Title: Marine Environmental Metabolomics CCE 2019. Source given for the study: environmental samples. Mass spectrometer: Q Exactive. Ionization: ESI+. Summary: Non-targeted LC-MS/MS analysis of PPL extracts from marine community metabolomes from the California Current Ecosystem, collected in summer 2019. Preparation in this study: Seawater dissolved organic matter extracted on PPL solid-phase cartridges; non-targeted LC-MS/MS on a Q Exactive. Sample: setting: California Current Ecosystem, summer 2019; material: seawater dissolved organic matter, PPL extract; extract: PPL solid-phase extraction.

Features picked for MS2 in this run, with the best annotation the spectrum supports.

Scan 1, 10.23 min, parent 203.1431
81.0705 = 3 C6H9+ | 83.0498 = 3 C5H7O+ | 91.0548 = 4 C7H7+ | 93.0704 = 3 C7H9+ | 95.0496 = 4 C6H7O+ | 95.0859 = 7 C7H11+ | 105.0703 = 8 C8H9+ (C6H10O lost) | 107.0864 = 4 C8H11+ (C6H8O lost) | 109.0652 = 4 C7H9O+ (C7H10 lost) | 109.1016 = 3 C8H13+ (C6H6O lost) | 117.0702 = 4 C9H9+ (C5H10O lost) | 119.0859 = 10 C9H11+ (C5H8O lost) | 121.0656 = 2 C8H9O+ (C6H10 lost) | 121.1013 = 3 C9H13+ (C5H6O lost) | 129.0704 = 3 C10H9+ (C4H10O lost) | 131.0860 = 4 C10H11+ (C4H8O lost) | 133.0650 = 3 C9H9O+ (C5H10 lost) | 133.1013 = 12 | 142.0776 = 4 C11H10+• | 143.0858 = 8 C11H11+ (C3H8O lost) | 145.1013 = 8 | 147.0806 = 7 C10H11O+ (C4H8 lost) | 147.1166 = 5 C11H15+ (C3H4O lost) | 157.1013 = 15 | 159.1170 = 9 C12H15+ (C2H4O lost) | 161.0960 = 10 C11H13O+ (C3H6 lost) | 161.1322 = 9 C12H17+ (C2H2O lost) | 170.1092 = 9 C13H14+• | 173.1329 = 3 C13H17+ (CH2O lost) | 175.0748 = 2 | 175.1122 = 7 C12H15O+ (C2H4 lost) | 175.1482 = 8 C13H19+ (CO lost) | 185.0960 = 5 | 185.1327 = 21 C14H17+ (H2O lost) | 188.1192 = 3 C13H16O+• | 203.1434 = 100 C14H19O+ (precursor)
Assignment: The ion is C14H19O+. Estimated probability 1.00.

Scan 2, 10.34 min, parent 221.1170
105.0703 = 3 | 133.1013 = 4 | 137.0598 = 15 C8H9O2+ (C5H8O lost) | 161.0961 = 100 C11H13O+ (C2H4O2 lost) | 165.0547 = 87 C9H9O3+ (C4H8 lost) | 175.1118 = 23 C12H15O+ (CH2O2 lost) | 179.1067 = 67 C11H15O2+ (C2H2O lost) | 193.1224 = 4 | 203.1067 = 21 C13H15O2+ (H2O lost) | 221.1172 = 76 C13H17O3+ (precursor)
Assignment: The ion is C13H17O3+. Estimated probability 1.00.

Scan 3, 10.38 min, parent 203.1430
91.0546 = 1 | 105.0703 = 3 C8H9+ (C6H10O lost) | 119.0858 = 6 C9H11+ (C5H8O lost) | 133.0647 = 1 | 133.1013 = 3 | 142.0779 = 1 | 143.0856 = 2 C11H11+ (C3H8O lost) | 145.1015 = 2 | 147.0809 = 1 | 147.1166 = 2 | 155.0858 = 1 | 156.0934 = 1 | 157.1015 = 7 | 159.1167 = 2 | 161.0962 = 47 C11H13O+ (C3H6 lost) | 161.1322 = 3 C12H17+ (C2H2O lost) | 170.1091 = 13 C13H14+• | 175.1118 = 8 C12H15O+ (C2H4 lost) | 185.1327 = 28 C14H17+ (H2O lost) | 203.1432 = 100 C14H19O+ (precursor)
Assignment: The ion is C14H19O+. Estimated probability 1.00.

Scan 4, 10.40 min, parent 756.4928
81.0705 = 9 C6H9+ | 83.0861 = 3 | 85.1017 = 7 C6H13+ | 95.0860 = 14 C7H11+ | 97.1017 = 5 C7H13+ | 109.0288 = 2 | 109.1015 = 7 C8H13+ | 111.1170 = 4 | 123.1171 = 4 C9H15+ | 137.1328 = 3 | 191.0014 = 3 | 211.2061 = 11 C14H27O+ | 229.2162 = 4 C14H29O2+ | 285.2424 = 100 C17H33O3+ | 437.2197 = 4 | 495.4414 = 42 C31H59O4+ | 511.2569 = 11 C23H43O10S+
Assignment: sulfoquinovosyldiacylglycerol; SQDG 14:0_14:0; C37H70O12S; [M+NH4]+. The spectrum gives chain length, not branching or attachment site.

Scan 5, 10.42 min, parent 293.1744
85.0655 = 1 | 93.0704 = 2 | 95.0859 = 2 | 101.0237 = 2 | 107.0860 = 3 C8H11+ | 109.1015 = 2 | 111.0444 = 4 C6H7O2+ | 111.0808 = 1 | 119.0858 = 2 | 121.1014 = 2 | 125.0600 = 2 | 133.1011 = 2 | 137.0963 = 2 C9H13O+ | 145.1013 = 2 | 149.0963 = 3 C10H13O+ | 149.1326 = 3 C11H17+ | 153.0548 = 5 C8H9O3+ | 153.0908 = 2 | 159.0806 = 3 C11H11O+ | 163.0389 = 2 | 163.1118 = 3 C11H15O+ | 173.0962 = 4 | 177.0910 = 3 C11H13O2+ | 181.0496 = 15 C9H9O4+ | 187.1486 = 1 | 191.1067 = 9 C12H15O2+ | 195.1017 = 2 | 209.1172 = 18 C12H17O3+ (C5H8O lost) | 219.1017 = 6 C13H15O3+ (C4H10O lost) | 229.1583 = 2 | 233.1532 = 1 | 234.1934 = 2 | 237.1122 = 54 C13H17O4+ (C4H8 lost) | 247.1700 = 2 | 251.1277 = 7 C14H19O4+ (C3H6 lost) | 293.1749 = 100 C17H25O4+ (precursor)
Assignment: The ion is C17H25O4+. Estimated probability 0.99.

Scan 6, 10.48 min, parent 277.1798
81.0705 = 8 C6H9+ | 85.0289 = 9 C4H5O2+ | 93.0704 = 5 C7H9+ | 95.0862 = 8 C7H11+ | 105.0703 = 5 C8H9+ | 107.0858 = 9 C8H11+ | 109.1014 = 8 C8H13+ | 119.0857 = 7 C9H11+ | 121.1012 = 8 C9H13+ | 123.0809 = 5 C8H11O+ | 133.1018 = 8 | 135.1169 = 6 C10H15+ | 145.1013 = 6 | 147.1172 = 7 C11H15+ | 159.1170 = 6 C12H15+ | 161.0962 = 62 C11H13O+ | 161.1326 = 6 C12H17+ | 163.0754 = 5 C10H11O2+ | 165.0550 = 21 C9H9O3+ | 171.1166 = 7 C13H15+ | 173.1329 = 5 C13H17+ | 175.1116 = 14 C12H15O+ | 179.1067 = 23 C11H15O2+ (C6H10O lost) | 199.1480 = 5 C15H19+ (C2H6O3 lost) | 201.1642 = 5 C15H21+ (C2H4O3 lost) | 203.1068 = 36 C13H15O2+ (C4H10O lost) | 215.1798 = 6 C16H23+ (CH2O3 lost) | 217.1590 = 6 C15H21O+ (C2H4O2 lost) | 219.1382 = 6 C14H19O2+ (C3H6O lost) | 221.1172 = 32 C13H17O3+ (C4H8 lost) | 235.1693 = 100 C15H23O2+ (C2H2O lost) | 241.1956 = 6 | 245.0961 = 6 | 245.1534 = 5 | 259.2056 = 14 | 277.1804 = 95 C17H25O3+ (precursor)
Assignment: The ion is C17H25O3+. Estimated probability 1.00.

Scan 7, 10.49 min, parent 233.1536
81.0705 = 3 C6H9+ | 91.0546 = 4 C7H7+ | 95.0861 = 5 C7H11+ | 105.0703 = 3 C8H9+ | 107.0493 = 3 C7H7O+ | 107.0861 = 5 C8H11+ | 109.0288 = 23 C6H5O2+ | 109.1014 = 5 C8H13+ | 117.0705 = 5 C9H9+ | 119.0861 = 4 C9H11+ | 121.0652 = 6 C8H9O+ | 121.1015 = 4 C9H13+ | 123.0809 = 3 C8H11O+ | 131.0858 = 8 C10H11+ | 133.1017 = 4 | 135.0805 = 4 C9H11O+ (C6H10O lost) | 135.1171 = 4 C10H15+ (C5H6O2 lost) | 145.1015 = 7 | 147.0810 = 3 C10H11O+ (C5H10O lost) | 147.1171 = 3 C11H15+ (C4H6O2 lost) | 149.0962 = 5 C10H13O+ (C5H8O lost) | 149.1322 = 3 C11H17+ (C4H4O2 lost) | 151.1115 = 3 C10H15O+ (C5H6O lost) | 159.1169 = 6 C12H15+ (C3H6O2 lost) | 163.1121 = 3 C11H15O+ (C4H6O lost) | 173.0964 = 7 | 173.1327 = 22 C13H17+ (C2H4O2 lost) | 177.0912 = 17 C11H13O2+ (C4H8 lost) | 177.1275 = 7 C12H17O+ (C3H4O lost) | 187.1108 = 3 | 187.1481 = 3 C14H19+ (CH2O2 lost) | 191.1427 = 11 | 201.1273 = 3 C14H17O+ (CH4O lost) | 215.1432 = 5 C15H19O+ (H2O lost) | 215.1796 = 6 | 233.1541 = 100 C15H21O2+ (precursor)
Assignment: The ion is C15H21O2+. Estimated probability 1.00.

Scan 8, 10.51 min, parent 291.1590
81.0706 = 7 C6H9+ | 93.0707 = 5 C7H9+ | 95.0864 = 10 C7H11+ | 105.0707 = 6 C8H9+ | 107.0862 = 12 C8H11+ | 109.0655 = 5 C7H9O+ | 109.1018 = 10 C8H13+ | 119.0861 = 10 C9H11+ | 121.1017 = 9 C9H13+ | 133.1019 = 10 | 135.1175 = 7 C10H15+ | 145.1017 = 6 | 147.1171 = 8 C11H15+ | 149.0974 = 6 C10H13O+ | 149.1329 = 6 C11H17+ | 157.1023 = 8 | 159.1178 = 8 C12H15+ | 171.1174 = 13 C13H15+ | 173.1332 = 8 C13H17+ | 175.0580 = 6 | 175.1128 = 6 C12H15O+ | 175.1487 = 7 C13H19+ | 177.1281 = 6 C12H17O+ | 185.1330 = 7 C14H17+ | 187.1488 = 5 C14H19+ | 189.0735 = 5 | 189.1280 = 9 C13H17O+ | 205.1224 = 6 C13H17O2+ (C4H6O2 lost) | 213.1660 = 6 | 231.1754 = 7 | 234.0894 = 8 C13H14O4+• | 235.0712 = 6 | 255.1754 = 7 | 255.2128 = 6 | 273.2210 = 7 | 291.1607 = 100 C17H23O4+ (precursor)
Assignment: The ion is C17H23O4+. Estimated probability 1.00.

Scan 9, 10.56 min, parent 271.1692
81.0706 = 9 C6H9+ | 83.0861 = 3 | 95.0861 = 16 C7H11+ | 97.1017 = 3 | 105.0704 = 3 | 107.0861 = 4 | 109.0652 = 7 C7H9O+ | 109.1015 = 8 C8H13+ | 119.0858 = 6 C9H11+ | 121.1013 = 4 C9H13+ | 123.1170 = 4 | 133.1014 = 100 | 135.1172 = 4 | 137.1325 = 3 | 145.1015 = 4 | 151.0753 = 7 C9H11O2+ | 157.1015 = 4 | 169.1013 = 4 C13H13+ | 171.1171 = 4 C13H15+ | 173.0964 = 4 | 173.1327 = 3 | 183.1164 = 5 | 187.1485 = 3 | 189.0909 = 6 C12H13O2+ (C6H10 lost) | 197.1323 = 4 | 211.1117 = 3 | 211.1481 = 8 C16H19+ (C2H4O2 lost) | 213.1278 = 4 | 215.1070 = 5 C14H15O2+ (C4H8 lost) | 217.1954 = 5 | 225.1642 = 7 C17H21+ (CH2O2 lost) | 229.1589 = 6 C16H21O+ (C2H2O lost) | 235.2061 = 4 | 243.1747 = 6 C17H23O+ (CO lost) | 253.1591 = 12 C18H21O+ (H2O lost) | 271.1695 = 84 C18H23O2+ (precursor)
Assignment: The ion is C18H23O2+. May be an in-source fragment. Estimated probability 1.00.

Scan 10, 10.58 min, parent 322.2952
81.0704 = 6 C6H9+ | 83.0856 = 3 | 85.1019 = 26 C6H13+ | 87.0443 = 3 | 89.0603 = 100 | 95.0498 = 3 | 95.0863 = 3 | 100.0761 = 22 | 101.0797 = 9 | 103.0756 = 3 | 105.0702 = 3 | 107.0706 = 7 C4H11O3+ | 107.0861 = 4 | 109.1015 = 3 | 117.0550 = 24 C5H9O3+ | 121.1016 = 6 C9H13+ | 123.1171 = 5 C9H15+ | 133.0859 = 23 | 133.1010 = 6 | 145.1011 = 4 | 147.1171 = 3 | 151.0967 = 71 C6H15O4+ | 156.1385 = 24 C9H18NO+ | 157.1420 = 31 | 159.1165 = 4 | 161.0959 = 3 | 179.0912 = 4 | 187.0976 = 3 | 211.0986 = 3 | 266.1802 = 3 | 286.2218 = 4 | 287.1659 = 3 | 287.1983 = 4 | 287.2329 = 4 | 304.2342 = 4 | 305.2695 = 15 C17H37O4+ (NH3 lost)
Assignment: The ion is C17H40NO4+. Likely class: Organooxygen compounds. Estimated probability 0.98.

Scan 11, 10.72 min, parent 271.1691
81.0705 = 2 C6H9+ | 85.0291 = 4 C4H5O2+ | 93.0703 = 2 C7H9+ | 95.0495 = 2 C6H7O+ | 95.0861 = 3 C7H11+ | 107.0860 = 2 C8H11+ | 109.0650 = 3 C7H9O+ | 109.1017 = 2 C8H13+ | 119.0859 = 3 C9H11+ | 121.0652 = 5 C8H9O+ | 121.1016 = 4 C9H13+ | 133.1015 = 4 | 145.1016 = 3 | 147.0805 = 2 C10H11O+ | 149.0599 = 39 C9H9O2+ | 149.0960 = 4 C10H13O+ | 151.0754 = 5 C9H11O2+ | 157.1013 = 3 | 159.0804 = 6 C11H11O+ | 159.1169 = 4 C12H15+ | 161.0965 = 2 C11H13O+ | 163.0760 = 2 C10H11O2+ | 171.1169 = 4 C13H15+ | 173.0964 = 5 | 173.1328 = 3 C13H17+ (C5H6O2 lost) | 185.1331 = 2 C14H17+ (C4H6O2 lost) | 187.1117 = 4 C13H15O+ (C5H8O lost) | 187.1484 = 2 C14H19+ (C4H4O2 lost) | 189.1279 = 3 C13H17O+ (C5H6O lost) | 211.1482 = 4 C16H19+ (C2H4O2 lost) | 213.1282 = 5 C15H17O+ (C3H6O lost) | 215.1080 = 7 C14H15O2+ (C4H8 lost) | 215.1431 = 16 C15H19O+ (C3H4O lost) | 229.1590 = 10 C16H21O+ (C2H2O lost) | 253.1601 = 4 C18H21O+ (H2O lost) | 271.1695 = 100 C18H23O2+ (precursor)
Assignment: The ion is C18H23O2+. Estimated probability 1.00.

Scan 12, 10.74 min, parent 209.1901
79.0547 = 3 C6H7+ | 81.0705 = 4 C6H9+ | 83.0497 = 4 C5H7O+ | 83.0860 = 3 C6H11+ | 85.0657 = 1 C5H9O+ | 93.0703 = 8 C7H9+ | 95.0497 = 1 C6H7O+ | 95.0861 = 6 C7H11+ | 97.0653 = 13 C6H9O+ | 97.1017 = 2 C7H13+ | 99.0448 = 1 | 105.0701 = 1 C8H9+ | 107.0860 = 7 C8H11+ | 109.1015 = 4 C8H13+ | 110.9563 = 1 | 111.0810 = 16 C7H11O+ (C7H14 lost) | 111.9373 = 1 | 121.1014 = 3 C9H13+ (C5H12O lost) | 125.0968 = 6 C8H13O+ (C6H12 lost) | 133.1009 = 1 | 134.8362 = 1 | 135.1171 = 3 C10H15+ (C4H10O lost) | 139.1117 = 2 C9H15O+ (C5H10 lost) | 149.0961 = 2 | 149.1321 = 1 C11H17+ (C3H8O lost) | 150.0661 = 2 | 151.0744 = 1 | 153.0912 = 2 | 153.1275 = 4 C10H17O+ (C4H8 lost) | 163.1116 = 2 | 181.1000 = 1 | 191.1062 = 1 | 191.1434 = 2 | 191.1792 = 2 C14H23+ (H2O lost) | 194.1091 = 2 | 209.1902 = 100 C14H25O+ (precursor)
Assignment: The ion is C14H25O+. Estimated probability 1.00.

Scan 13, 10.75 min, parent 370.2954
85.1018 = 15 C6H13+ | 89.0603 = 29 | 91.0548 = 3 | 93.0705 = 10 C7H9+ | 95.0496 = 5 C6H7O+ | 121.0651 = 76 C8H9O+ | 133.0862 = 22 | 139.0755 = 9 C8H11O2+ | 147.0806 = 4 C10H11O+ | 165.0912 = 57 C10H13O2+ | 183.1015 = 2 | 209.1174 = 5 | 227.1279 = 100 C12H19O4+
Assignment: C21H40NO4+; most likely C21H36O4 as [M+NH4]+. No structure assigned. Likely class: Phenol ethers. Estimated probability 0.99.
Possible structures for C21H36O4 [M+NH4]+ (probability): CCCCCCC(C)(C)c1ccc(OCCOCCOCCO)cc1 29%; not listed 71%

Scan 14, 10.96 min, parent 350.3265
85.1018 = 25 C6H13+ | 89.0603 = 93 | 107.0709 = 6 C4H11O3+ | 133.0861 = 29 | 151.0966 = 100 C6H15O4+ | 179.0916 = 2 | 305.2680 = 2 | 333.3002 = 17 C19H41O4+ (NH3 lost)
Assignment: C19H44NO4+; most likely C19H40O4 as [M+NH4]+. No structure assigned. Likely class: Organooxygen compounds. Estimated probability 0.95.
Possible structures for C19H40O4 [M+NH4]+ (probability): 2-[2-(2-tridecoxyethoxy)ethoxy]ethanol, CCCCCCCCCCCCCOCCOCCOCCO 54%; 2-[2-[2-(11-methyldodecoxy)ethoxy]ethoxy]ethanol, CC(C)CCCCCCCCCCOCCOCCOCCO 7%; not listed 39%

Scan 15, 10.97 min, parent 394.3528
81.0704 = 2 | 83.0863 = 4 | 85.1019 = 25 C6H13+ | 89.0603 = 100 | 97.1018 = 3 | 107.0705 = 5 C4H11O3+ | 111.1173 = 2 | 117.0551 = 10 C5H9O3+ | 133.0861 = 57 | 149.0233 = 5 | 151.0965 = 9 C6H15O4+ | 177.1124 = 11 | 195.1229 = 77 C8H19O5+ | 223.1189 = 2 | 377.3264 = 43 C21H45O5+ (NH3 lost) | 394.3504 = 3 C21H48NO5+ (precursor)
Assignment: C21H48NO5+; most likely C21H44O5 as [M+NH4]+. No structure assigned. Likely class: Organooxygen compounds. Estimated probability 0.94.
Possible structures for C21H44O5 [M+NH4]+ (probability): 2-[2-[2-(2-tridecoxyethoxy)ethoxy]ethoxy]ethanol, CCCCCCCCCCCCCOCCOCCOCCOCCO 13%; 2-[2-[2-(2-tridecan-7-yloxyethoxy)ethoxy]ethoxy]ethanol, CCCCCCC(CCCCCC)OCCOCCOCCOCCO 6%; CCCCCCCCCCCC(C)OCCOCCOCCOCCO (in silico) 4%; not listed 77%

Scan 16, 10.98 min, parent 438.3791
81.0706 = 8 C6H9+ | 83.0861 = 3 | 85.1017 = 23 C6H13+ | 87.0444 = 3 | 89.0603 = 100 | 95.0861 = 6 C7H11+ | 107.0856 = 3 | 109.1020 = 3 | 110.1383 = 2 | 111.1178 = 3 | 121.1013 = 4 C9H13+ | 133.0860 = 75 | 135.1168 = 2 | 151.0967 = 5 C6H15O4+ | 167.1056 = 2 | 174.8101 = 2 | 177.1126 = 7 | 195.1234 = 5 C8H19O5+ | 200.9353 = 3 | 215.2165 = 2 | 218.0770 = 2 | 239.1490 = 40 C10H23O6+ | 239.1762 = 2 | 313.8026 = 3 | 421.3526 = 20 C23H49O6+ (NH3 lost)
Assignment: C23H52NO6+; most likely C23H48O6 as [M+NH4]+. No structure assigned. Likely class: Organooxygen compounds. Estimated probability 0.96.
Possible structures for C23H48O6 [M+NH4]+ (probability): 2-[2-[2-[2-(2-tridecoxyethoxy)ethoxy]ethoxy]ethoxy]ethanol, CCCCCCCCCCCCCOCCOCCOCCOCCOCCO 30%; not listed 70%

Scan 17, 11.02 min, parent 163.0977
81.0454 = 35 C4H5N2+ (C4H6N2 lost) | 82.0532 = 37 | 95.0610 = 14 C5H7N2+ (C3H4N2 lost) | 97.0766 = 19 C5H9N2+ (C3H2N2 lost) | 98.0718 = 2 | 105.0452 = 3 | 110.0715 = 3 | 120.0564 = 3 | 121.0764 = 5 C7H9N2+ (CH2N2 lost) | 122.0716 = 100 C6H8N3+ (C2H3N lost) | 123.0794 = 36 C6H9N3+• | 136.0871 = 43 C7H10N3+ (HCN lost) | 140.0819 = 15 | 146.0716 = 3 | 163.0980 = 100 C8H11N4+ (precursor)
Assignment: The ion is C8H11N4+. Estimated probability 1.00.

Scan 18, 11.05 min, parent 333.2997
81.0707 = 3 | 85.1020 = 6 C6H13+ | 89.0604 = 100 | 93.0703 = 3 | 107.0706 = 6 C4H11O3+ | 109.1015 = 3 | 133.0862 = 14 | 133.1013 = 3 | 135.1171 = 3 | 151.0967 = 61 C6H15O4+ | 163.0575 = 2 | 171.1172 = 3 | 217.1054 = 2 | 273.2215 = 3 | 318.0278 = 3
Assignment: C19H41O4+; most likely C19H40O4 as [M+H]+. No structure assigned. Likely class: Organooxygen compounds. Estimated probability 0.97.
Possible structures for C19H40O4 [M+H]+ (probability): 2-[2-(2-tridecoxyethoxy)ethoxy]ethanol, CCCCCCCCCCCCCOCCOCCOCCO 51%; not listed 49%
